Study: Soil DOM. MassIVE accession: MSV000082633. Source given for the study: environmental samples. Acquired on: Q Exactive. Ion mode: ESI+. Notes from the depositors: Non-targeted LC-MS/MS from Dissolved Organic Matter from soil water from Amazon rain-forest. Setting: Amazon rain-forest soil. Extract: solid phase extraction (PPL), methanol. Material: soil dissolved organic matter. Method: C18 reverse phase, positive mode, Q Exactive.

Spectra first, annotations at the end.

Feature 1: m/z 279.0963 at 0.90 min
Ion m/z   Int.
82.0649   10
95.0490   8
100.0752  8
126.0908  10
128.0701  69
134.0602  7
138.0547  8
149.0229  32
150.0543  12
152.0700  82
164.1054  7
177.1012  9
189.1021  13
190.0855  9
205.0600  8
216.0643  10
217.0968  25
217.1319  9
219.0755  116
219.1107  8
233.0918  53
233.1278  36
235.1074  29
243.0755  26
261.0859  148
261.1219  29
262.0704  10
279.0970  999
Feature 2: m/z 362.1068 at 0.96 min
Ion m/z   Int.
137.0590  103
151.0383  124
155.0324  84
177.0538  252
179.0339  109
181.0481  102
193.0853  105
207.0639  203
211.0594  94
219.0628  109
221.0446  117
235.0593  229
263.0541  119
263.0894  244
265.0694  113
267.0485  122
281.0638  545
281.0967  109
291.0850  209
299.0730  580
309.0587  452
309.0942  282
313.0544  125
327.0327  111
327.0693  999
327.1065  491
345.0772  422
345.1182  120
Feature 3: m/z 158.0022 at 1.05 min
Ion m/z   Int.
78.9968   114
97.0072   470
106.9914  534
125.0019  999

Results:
1 (279.0963): Composition C13H15N2O5+; not identified further. Estimated probability 0.98.
Peak formulas, by exact mass: 279.0970: precursor; 262.0704: C13H12NO5+ (NH3 lost); 261.0859: C13H13N2O4+ (H2O lost); 243.0755: C13H11N2O3+ (2 H2O lost); 235.1074: C12H15N2O3+ (CO2 lost); 233.0918: C12H13N2O3+ (CH2O2 lost); 219.0755: C11H11N2O3+ (C2H4O2 lost); 217.0968: C12H13N2O2+ (CH2O3 lost); 216.0643: C12H10NO3+ (CH5NO2 lost); 205.0600: C10H9N2O3+ (C3H6O2 lost); 190.0855: C11H12NO2+ (C2H3NO3 lost); 189.1021: C11H13N2O+ (C2H2O4 lost); 177.1012: C10H13N2O+ (C3H2O4 lost); 164.1054: C10H14NO+ (C3HNO4 lost); 152.0700: C8H10NO2+ (C5H5NO3 lost); 150.0543: C8H8NO2+ (C5H7NO3 lost); 149.0229: C8H5O3+ (C5H10N2O2 lost); 138.0547: C7H8NO2+ (C6H7NO3 lost); 134.0602: C8H8NO+ (C5H7NO4 lost); 128.0701: C6H10NO2+ (C7H5NO3 lost); 126.0908: C7H12NO+ (C6H3NO4 lost); 100.0752: C5H10NO+ (C8H5NO4 lost); 95.0490: C6H7O+ (C7H8N2O4 lost); 82.0649: C5H8N+ (C8H7NO5 lost)
2 (362.1068): Likely formula C14H16O10 ([M+NH4]+, ion C14H20NO10+).
Peak formulas, by exact mass: 327.0693: C14H15O9+ (H2O + NH3 lost); 313.0544: C13H13O9+ (CH7NO lost); 309.0587: C14H13O8+ (2 H2O + NH3 lost); 281.0638: C13H13O7+ (CH7NO3 lost); 267.0485: C12H11O7+ (C2H9NO3 lost); 265.0694: C13H13O6+ (CH7NO4 lost); 263.0541: C13H11O6+ (CH9NO4 lost); 235.0593: C12H11O5+ (C2H9NO5 lost); 211.0594: C10H11O5+ (C4H9NO5 lost); 207.0639: C11H11O4+ (C3H9NO6 lost); 193.0853: C11H13O3+ (C3H7NO7 lost); 181.0481: C9H9O4+ (C5H11NO6 lost); 179.0339: C9H7O4+ (C5H13NO6 lost); 177.0538: C10H9O3+ (C4H11NO7 lost); 155.0324: C7H7O4+; 151.0383: C8H7O3+; 137.0590: C8H9O2+
3 (158.0022): No confident match or formula.
